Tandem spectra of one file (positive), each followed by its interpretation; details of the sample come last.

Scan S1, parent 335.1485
107.086; 61 [C8H11+] / 136.076; 124 / 145.101; 132 [C11H13+] / 157.102; 106 [C12H13+] / 159.117; 112 [C12H15+] / 171.117; 55 [C13H15+] / 213.129; 55 [C15H17O+] / 225.128; 123 [C16H17O+] / 229.123; 166 [C15H17O2+] / 243.138; 142 [C16H19O2+ (loss of C2H4O4)] / 253.122; 57 [C17H17O2+ (loss of CH6O4)] / 257.116; 90 / 271.133; 256 [C17H19O3+ (loss of CH2O2 + H2O)] / 271.168; 56 / 275.128; 61 [C16H19O4+ (loss of C2H4O2)] / 289.111; 68 / 289.144; 257 [C17H21O4+ (loss of CH2O2)] / 299.128; 125 [C18H19O4+ (loss of 2 H2O)] / 317.101; 138 / 317.140; 298 [C18H21O5+ (loss of H2O)] / 317.175; 157 / 335.148; 1000 [precursor].
Result: Composition C18H23O6+; not identified further. Estimated probability 1.00. tR 5.2 min.

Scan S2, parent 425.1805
83.049; 89 [C5H7O+] / 89.060; 1000 [C4H9O2+] / 133.086; 445 [C6H13O3+] / 175.112; 91 [C12H15O+] / 177.113; 193 [C8H17O4+] / 241.122; 189 [C16H17O2+] / 255.138; 185 [C17H19O2+] / 269.118; 191 / 297.114; 98 / 297.148; 264 [C19H21O3+] / 301.143; 96 [C18H21O4+] / 315.159; 199 [C19H23O4+] / 325.144; 236 [C20H21O4+] / 333.133; 90 [C18H21O6+ (loss of C3H8O3)] / 343.155; 279 [C20H23O5+ (loss of CH6O4)] / 361.126; 100 / 361.166; 110 [C20H25O6+ (loss of CH2O2 + H2O)] / 371.151; 106 [C21H23O6+ (loss of 3 H2O)] / 389.160; 283 [C21H25O7+ (loss of 2 H2O)] / 407.130; 212 / 407.172; 291 [C21H27O8+ (loss of H2O)] / 425.183; 403 [precursor].
Result: Best ion formula, uncertain: C21H29O9+. Estimated probability 0.88. tR 5.2 min.

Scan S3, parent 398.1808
97.065; 99 [C6H9O+] / 189.092; 92 [C12H13O2+] / 257.117; 103 [C16H17O3+] / 271.133; 242 [C17H19O3+] / 289.145; 233 [C17H21O4+] / 299.127; 305 [C18H19O4+ (loss of CH9NO4)] / 299.162; 112 / 317.138; 614 [C18H21O5+ (loss of CH7NO3)] / 317.173; 164 / 321.134; 104 [C17H21O6+ (loss of C2H7NO2)] / 327.124; 194 [C19H19O5+ (loss of H9NO3)] / 327.161; 111 / 335.113; 98 [C17H19O7+ (loss of C2H9NO)] / 335.149; 477 [C18H23O6+ (loss of CH5NO2)] / 345.133; 480 [C19H21O6+ (loss of 2 H2O + NH3)] / 345.171; 322 / 363.104; 91 / 363.144; 1000 [C19H23O7+ (loss of H2O + NH3)] / 363.182; 264 / 381.151; 437 / 381.196; 101 / 398.183; 292 [precursor].
Result: Likely formula C19H24O8 ([M+NH4]+, ion C19H28NO8+). Estimated probability 0.97. tR 5.2 min.

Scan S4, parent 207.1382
85.029; 1000 [C4H5O2+] / 105.070; 52 [C8H9+] / 119.086; 63 [C9H11+ (loss of C4H8O2)] / 123.080; 63 [C8H11O+ (loss of C5H8O)] / 123.117; 453 [C9H15+ (loss of C4H4O2)] / 147.117; 59 [C11H15+ (loss of C2H4O2)] / 151.076; 54 [C9H11O2+ (loss of C4H8)] / 161.096; 93 [C11H13O+ (loss of C2H6O)] / 165.103; 538 / 189.105; 109 / 189.127; 50 [C13H17O+ (loss of H2O)] / 207.138; 546 [precursor].
Result: Composition C13H19O2+; not identified further. Estimated probability 1.00. tR 5.2 min.
Ranked candidates: CC(O)=CC(=O)C1=C(C)C=CCC1(C)C as [M+H]+ (in silico), p=7%; CC(=O)CC(=O)C1=C(C)CC(O)CC1(C)C as [M+H-H2O]+, p=3%; not listed, p=90%

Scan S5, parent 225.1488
85.029; 948 [C4H5O2+] / 99.044; 72 [C5H7O2+] / 107.086; 87 [C8H11+] / 121.101; 69 [C9H13+] / 123.117; 618 [C9H15+] / 125.096; 66 [C8H13O+] / 139.112; 46 [C9H15O+ (loss of C4H6O2)] / 149.096; 50 [C10H13O+ (loss of C3H8O2)] / 151.076; 98 [C9H11O2+ (loss of C4H10O)] / 167.107; 97 [C10H15O2+ (loss of C3H6O)] / 183.138; 41 [C11H19O2+ (loss of C2H2O)] / 207.138; 1000 [C13H19O2+ (loss of H2O)] / 225.149; 296 [precursor].
Result: Likely formula C13H20O3 ([M+H]+, ion C13H21O3+). Estimated probability 0.96. tR 5.2 min.

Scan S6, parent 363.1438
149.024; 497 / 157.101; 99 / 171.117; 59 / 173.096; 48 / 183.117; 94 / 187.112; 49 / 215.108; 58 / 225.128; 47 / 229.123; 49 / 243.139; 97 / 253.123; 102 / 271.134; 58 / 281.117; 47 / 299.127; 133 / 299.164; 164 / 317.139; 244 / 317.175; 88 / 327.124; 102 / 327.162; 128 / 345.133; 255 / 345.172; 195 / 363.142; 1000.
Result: Unknown. tR 5.3 min.

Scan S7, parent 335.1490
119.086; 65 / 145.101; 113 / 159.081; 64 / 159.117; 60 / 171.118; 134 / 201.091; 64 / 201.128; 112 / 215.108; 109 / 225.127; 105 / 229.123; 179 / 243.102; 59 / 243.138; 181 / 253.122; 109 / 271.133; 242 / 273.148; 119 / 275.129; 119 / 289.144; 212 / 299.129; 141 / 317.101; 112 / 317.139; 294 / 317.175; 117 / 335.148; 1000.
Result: Unknown. tR 5.3 min.

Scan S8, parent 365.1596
145.101; 142 [C11H13+] / 171.117; 127 [C13H15+] / 177.092; 117 [C11H13O2+] / 199.112; 125 [C14H15O+] / 213.128; 130 [C15H17O+] / 217.123; 143 [C14H17O2+] / 227.107; 127 [C15H15O2+] / 227.144; 145 / 255.138; 275 [C17H19O2+] / 257.154; 148 [C17H21O2+] / 259.133; 148 [C16H19O3+] / 273.112; 122 [C16H17O4+ (loss of C3H8O3)] / 273.148; 139 [C17H21O3+ (loss of C2H4O4)] / 283.133; 178 [C18H19O3+ (loss of CH6O4)] / 285.148; 120 [C18H21O3+ (loss of CH4O4)] / 287.129; 203 [C17H19O4+ (loss of C2H6O3)] / 301.144; 472 [C18H21O4+ (loss of CH2O2 + H2O)] / 319.155; 302 [C18H23O5+ (loss of CH2O2)] / 329.138; 291 [C19H21O5+ (loss of 2 H2O)] / 347.150; 513 [C19H23O6+ (loss of H2O)] / 347.188; 138 / 365.158; 1000 [precursor].
Result: Likely formula C19H24O7 ([M+H]+, ion C19H25O7+). Estimated probability 0.88. tR 5.4 min.

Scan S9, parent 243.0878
169.061; 9 / 172.087; 143 [C10H10N3+ (loss of C2HNO2)] / 179.106; 13 / 197.013; 17 / 197.117; 9 / 198.066; 24 [C11H8N3O+ (loss of CH3NO)] / 200.081; 32 [C11H10N3O+ (loss of HNCO)] / 216.077; 139 [C11H10N3O2+ (loss of HCN)] / 243.088; 1000 [precursor].
Result: [M+H]+ of C12H10N4O2: lumichrome, Cc1cc2nc3[nH]c(=O)[nH]c(=O)c3nc2cc1C. Estimated probability 0.93. tR 5.4 min.
Ranked candidates for C12H10N4O2 [M+H]+: lumichrome, Cc1cc2nc3[nH]c(=O)[nH]c(=O)c3nc2cc1C, p=93%; not listed, p=7%

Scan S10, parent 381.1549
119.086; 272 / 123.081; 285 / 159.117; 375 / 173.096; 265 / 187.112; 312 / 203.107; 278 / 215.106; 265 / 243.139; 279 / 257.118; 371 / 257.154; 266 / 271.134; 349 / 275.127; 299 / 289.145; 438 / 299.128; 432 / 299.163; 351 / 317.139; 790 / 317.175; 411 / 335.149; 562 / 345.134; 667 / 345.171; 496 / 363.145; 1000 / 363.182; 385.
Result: Unknown. tR 5.4 min.

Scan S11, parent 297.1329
83.049; 217 [C5H7O+] / 95.086; 118 [C7H11+] / 97.065; 228 [C6H9O+] / 109.065; 216 [C7H9O+] / 123.081; 125 [C8H11O+] / 159.117; 213 [C12H15+] / 163.112; 200 [C11H15O+] / 173.096; 336 [C12H13O+] / 177.091; 243 [C11H13O2+] / 187.112; 312 [C13H15O+] / 191.107; 346 [C12H15O2+] / 205.123; 462 [C13H17O2+ (loss of C2H4O4)] / 215.107; 253 [C14H15O2+ (loss of CH6O4)] / 219.102; 274 [C13H15O3+ (loss of C2H6O3)] / 232.928; 446 / 233.118; 1000 [C14H17O3+ (loss of CH2O2 + H2O)] / 233.153; 127 / 235.133; 234 [C14H19O3+ (loss of CH2O3)] / 251.128; 720 [C14H19O4+ (loss of CH2O2)] / 261.112; 399 [C15H17O4+ (loss of 2 H2O)] / 279.123; 746 [C15H19O5+ (loss of H2O)] / 297.134; 807 [precursor].
Result: Likely formula C15H20O6 ([M+H]+, ion C15H21O6+). Estimated probability 0.97. tR 5.4 min.

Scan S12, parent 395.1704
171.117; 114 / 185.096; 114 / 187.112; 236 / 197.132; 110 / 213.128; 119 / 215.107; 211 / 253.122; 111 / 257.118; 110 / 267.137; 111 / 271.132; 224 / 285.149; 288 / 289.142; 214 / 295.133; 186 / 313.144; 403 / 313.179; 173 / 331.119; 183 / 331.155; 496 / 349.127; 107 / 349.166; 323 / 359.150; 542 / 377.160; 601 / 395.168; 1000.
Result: Unknown. tR 5.4 min.

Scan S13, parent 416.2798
105.070; 14 [C8H9+] / 109.102; 16 [C8H13+] / 133.101; 18 [C10H13+] / 138.128; 17 [C9H16N+] / 162.128; 18 [C11H16N+] / 176.144; 14 [C12H18N+] / 177.151; 37 [C12H19N+•] / 178.160; 17 [C12H20N+] / 188.143; 24 [C13H18N+] / 190.159; 128 [C13H20N+] / 274.217; 154 [C18H28NO+] / 317.140; 14 / 335.148; 30 / 345.134; 16 / 345.172; 16 / 353.160; 15 / 363.144; 26 / 375.143; 18 / 380.261; 39 / 381.156; 48 / 398.270; 306 [C25H36NO3+ (loss of H2O)] / 416.281; 1000 [precursor].
Result: Likely formula C25H37NO4 ([M+H]+, ion C25H38NO4+). Estimated probability 0.78. tR 5.5 min.
Ranked candidates for C25H37NO4 [M+H]+: Phomacin C, CC1=CC2C=C(C)C(C)C3C(CC(C)C)NC(=O)C23C(=O)C=CC(O)CC(CO)C1, p=9%; Cytochrysin B, CC1=CC2C=C(C)C(C)C3C(CC(C)C)NC(=O)C23OC(=O)C=CC(O)CC(C)C1, p=4%; not listed, p=87%

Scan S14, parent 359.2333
85.040; 69 [C3H5N2O+] / 93.070; 46 [C7H9+] / 105.070; 73 [C8H9+] / 107.086; 127 [C8H11+] / 121.101; 42 [C9H13+] / 122.097; 111 [C8H12N+] / 125.071; 52 [C6H9N2O+] / 133.101; 161 [C10H13+] / 135.081; 144 [C9H11O+] / 146.096; 56 [C10H12N+] / 149.096; 208 [C10H13O+] / 160.112; 62 [C11H14N+] / 161.097; 153 [C11H13O+] / 164.107; 137 [C10H14NO+] / 176.107; 92 [C11H14NO+] / 178.123; 60 [C11H16NO+] / 188.107; 44 [C12H14NO+] / 196.134; 123 [C11H18NO2+] / 205.134; 631 [C12H17N2O+] / 233.129; 38 [C13H17N2O2+] / 251.139; 67 [C13H19N2O3+] / 359.234; 1000 [precursor].
Result: Composition C21H31N2O3+; not identified further. Estimated probability 0.93. tR 5.5 min.

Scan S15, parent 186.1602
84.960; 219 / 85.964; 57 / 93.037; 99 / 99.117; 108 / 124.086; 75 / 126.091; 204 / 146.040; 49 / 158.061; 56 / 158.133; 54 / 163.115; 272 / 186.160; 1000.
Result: No annotation. tR 5.6 min.

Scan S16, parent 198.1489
109.102; 53 [C8H13+ (loss of C3H7NO2)] / 110.096; 37 [C7H12N+ (loss of C4H8O2)] / 126.955; 28 / 138.091; 25 [C8H12NO+ (loss of C3H8O)] / 144.966; 23 / 152.144; 157 [C10H18N+ (loss of CH2O2)] / 170.154; 25 [C10H20NO+ (loss of CO)] / 180.139; 559 [C11H18NO+ (loss of H2O)] / 198.149; 1000 [precursor].
Result: Composition C11H20NO2+; not identified further. Estimated probability 1.00. tR 5.6 min.

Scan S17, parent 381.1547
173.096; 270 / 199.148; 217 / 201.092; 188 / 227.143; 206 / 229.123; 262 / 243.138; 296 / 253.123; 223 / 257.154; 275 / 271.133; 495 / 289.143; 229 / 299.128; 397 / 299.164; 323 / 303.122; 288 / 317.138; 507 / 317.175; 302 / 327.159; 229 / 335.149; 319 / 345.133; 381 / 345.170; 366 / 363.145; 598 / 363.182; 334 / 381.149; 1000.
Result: Unassigned. tR 5.6 min.

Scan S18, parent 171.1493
83.086; 100 [C6H11+ (loss of C3H8N2O)] / 89.071; 640 [C3H9N2O+ (loss of C6H10)] / 171.149; 1000 [precursor].
Result: Likely formula C9H18N2O ([M+H]+, ion C9H19N2O+). Estimated probability 0.94. tR 5.6 min.
Ranked candidates for C9H18N2O [M+H]+: 2-amino-N-cyclohexylpropanamide, CC(N)C(=O)NC1CCCCC1, p=8%; 2-(methylamino)-N-(1-methylcyclopentyl)acetamide, CNCC(=O)NC1(C)CCCC1, p=4%; 1-Cyclohexyl-3-ethylurea, CCNC(=O)NC1CCCCC1, p=4%; not listed, p=84%

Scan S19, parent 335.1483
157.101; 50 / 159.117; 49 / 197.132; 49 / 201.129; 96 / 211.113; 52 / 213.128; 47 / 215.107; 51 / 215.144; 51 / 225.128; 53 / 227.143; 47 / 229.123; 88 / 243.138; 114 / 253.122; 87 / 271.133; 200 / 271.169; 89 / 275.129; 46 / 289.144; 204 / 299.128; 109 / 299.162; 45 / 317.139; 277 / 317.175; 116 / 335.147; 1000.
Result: Unknown. tR 5.6 min.

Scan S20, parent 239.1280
83.049; 54 [C5H7O+] / 89.060; 117 / 105.034; 111 / 105.070; 54 [C8H9+] / 107.086; 69 [C8H11+] / 109.065; 78 [C7H9O+] / 119.086; 58 [C9H11+] / 121.101; 64 [C9H13+] / 125.060; 91 [C7H9O2+] / 133.101; 87 [C10H13+] / 137.096; 57 [C9H13O+] / 139.075; 150 [C8H11O2+] / 151.112; 62 [C10H15O+ (loss of C3H4O3)] / 161.096; 73 [C11H13O+ (loss of C2H6O3)] / 163.076; 116 [C10H11O2+ (loss of C3H8O2)] / 175.112; 131 [C12H15O+ (loss of CH2O2 + H2O)] / 179.107; 159 [C11H15O2+ (loss of C2H4O2)] / 181.086; 76 [C10H13O3+ (loss of C3H6O)] / 193.123; 204 [C12H17O2+ (loss of CH2O2)] / 203.106; 81 [C13H15O2+ (loss of 2 H2O)] / 221.118; 218 [C13H17O3+ (loss of H2O)] / 239.127; 1000 [precursor].
Result: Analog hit: artemisinin | CC1CCC2C(C)C(=O)OC3OC4(C)CCC1C32OO4 | [M+H-H2O]+ | delta -26.0157 | -C2H2. That gives C13H19O4+. The link is tentative. tR 5.6 min.

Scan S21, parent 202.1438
79.054; 117 [C6H7+] / 81.070; 46 [C6H9+] / 83.086; 102 [C6H11+] / 93.070; 56 [C7H9+] / 97.065; 59 [C6H9O+] / 97.101; 306 [C7H13+] / 107.086; 260 [C8H11+ (loss of C2H9NO3)] / 121.101; 119 [C9H13+ (loss of CH7NO3)] / 124.112; 91 [C8H14N+ (loss of C2H6O3)] / 125.096; 419 [C8H13O+ (loss of C2H7NO2)] / 135.081; 225 [C9H11O+ (loss of CH9NO2)] / 139.112; 84 [C9H15O+ (loss of CH5NO2)] / 142.123; 128 [C8H16NO+ (loss of C2H4O2)] / 152.107; 99 [C9H14NO+ (loss of CH6O2)] / 153.091; 191 [C9H13O2+ (loss of CH7NO)] / 167.107; 242 [C10H15O2+ (loss of H2O + NH3)] / 170.118; 1000 [C9H16NO2+ (loss of CH4O)] / 185.118; 239 [C10H17O3+ (loss of NH3)] / 187.040; 61.
Result: Likely formula C10H19NO3 ([M+H]+, ion C10H20NO3+). Class: Fatty Acyls. Estimated probability 0.97. tR 5.7 min.
Ranked candidates for C10H19NO3 [M+H]+: methyl 9-amino-9-oxononanoate, COC(=O)CCCCCCCC(N)=O, p=42%; 10-amino-10-oxodecanoic acid, NC(=O)CCCCCCCCC(=O)O, p=3%; 8-amino-3,6-dimethyl-8-oxooctanoic acid, CC(CCC(C)CC(=O)O)CC(N)=O, p=3%; not listed, p=52%

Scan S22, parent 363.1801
119.086; 108 [C9H11+] / 149.024; 555 [C8H5O3+] / 149.097; 64 [C10H13O+] / 171.117; 54 [C13H15+] / 203.107; 54 [C13H15O2+] / 213.128; 95 [C15H17O+] / 225.128; 96 [C16H17O+] / 253.158; 63 [C18H21O+] / 255.138; 60 [C17H19O2+] / 257.117; 52 [C16H17O3+] / 271.133; 65 [C17H19O3+ (loss of C3H8O3)] / 281.119; 49 [C18H17O3+ (loss of C2H10O3)] / 285.149; 110 [C18H21O3+ (loss of C2H6O3)] / 299.127; 126 / 299.164; 188 [C19H23O3+ (loss of CH2O2 + H2O)] / 317.138; 167 [C18H21O5+ (loss of C2H6O)] / 317.174; 54 / 327.124; 84 / 327.160; 165 [C20H23O4+ (loss of 2 H2O)] / 345.134; 180 / 345.169; 192 [C20H25O5+ (loss of H2O)] / 363.180; 1000 [precursor].
Result: Likely formula C20H26O6 ([M+H]+, ion C20H27O6+). Estimated probability 0.83. tR 5.7 min.

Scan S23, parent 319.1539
119.086; 56 [C9H11+] / 133.102; 51 [C10H13+] / 145.102; 49 [C11H13+] / 157.101; 63 [C12H13+] / 159.117; 61 [C12H15+] / 171.117; 63 [C13H15+] / 185.096; 68 [C13H13O+] / 185.133; 50 [C14H17+] / 199.112; 54 [C14H15O+] / 213.127; 115 [C15H17O+] / 227.143; 68 [C16H19O+ (loss of C2H4O4)] / 231.138; 64 [C15H19O2+ (loss of C3H4O3)] / 237.127; 53 [C17H17O+ (loss of CH6O4)] / 255.102; 46 [C16H15O3+ (loss of C2H8O2)] / 255.138; 146 [C17H19O2+ (loss of CH2O2 + H2O)] / 259.133; 49 [C16H19O3+ (loss of C2H4O2)] / 273.149; 195 [C17H21O3+ (loss of CH2O2)] / 283.134; 60 [C18H19O3+ (loss of 2 H2O)] / 301.112; 59 / 301.144; 278 [C18H21O4+ (loss of H2O)] / 301.177; 92 / 319.154; 1000 [precursor].
Result: Composition C18H23O5+; not identified further. Estimated probability 1.00. tR 5.7 min.

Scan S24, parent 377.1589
107.086; 40 [C8H11+] / 171.117; 44 [C13H15+] / 173.096; 47 [C12H13O+] / 197.132; 41 [C15H17+] / 213.128; 56 [C15H17O+] / 215.107; 54 [C14H15O2+] / 225.128; 52 [C16H17O+] / 229.123; 41 [C15H17O2+] / 239.145; 52 / 267.139; 93 [C18H19O2+] / 269.153; 49 [C18H21O2+] / 271.133; 92 [C17H19O3+] / 285.149; 47 [C18H21O3+ (loss of C2H4O4)] / 313.144; 135 [C19H21O4+ (loss of CH2O2 + H2O)] / 313.179; 80 / 317.138; 53 [C18H21O5+ (loss of C2H4O2)] / 331.155; 120 [C19H23O5+ (loss of CH2O2)] / 341.140; 112 [C20H21O5+ (loss of 2 H2O)] / 341.175; 83 / 359.149; 256 [C20H23O6+ (loss of H2O)] / 359.187; 109 / 377.159; 1000 [precursor].
Result: Composition C20H25O7+; not identified further. Estimated probability 1.00. tR 5.7 min.

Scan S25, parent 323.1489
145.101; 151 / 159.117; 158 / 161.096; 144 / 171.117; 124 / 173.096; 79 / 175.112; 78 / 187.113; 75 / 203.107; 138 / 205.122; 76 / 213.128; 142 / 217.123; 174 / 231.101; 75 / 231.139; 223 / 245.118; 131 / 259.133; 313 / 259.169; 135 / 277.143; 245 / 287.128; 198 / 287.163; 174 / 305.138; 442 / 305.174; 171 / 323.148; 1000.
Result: Unknown. tR 5.8 min.

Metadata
Source given for the study: environmental samples
Acquired on: Q-Exactive
Preparation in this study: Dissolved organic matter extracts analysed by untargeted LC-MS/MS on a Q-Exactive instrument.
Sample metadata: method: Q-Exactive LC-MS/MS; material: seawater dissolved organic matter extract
Title: DOM Scripps Pier - 02162016
Keywords: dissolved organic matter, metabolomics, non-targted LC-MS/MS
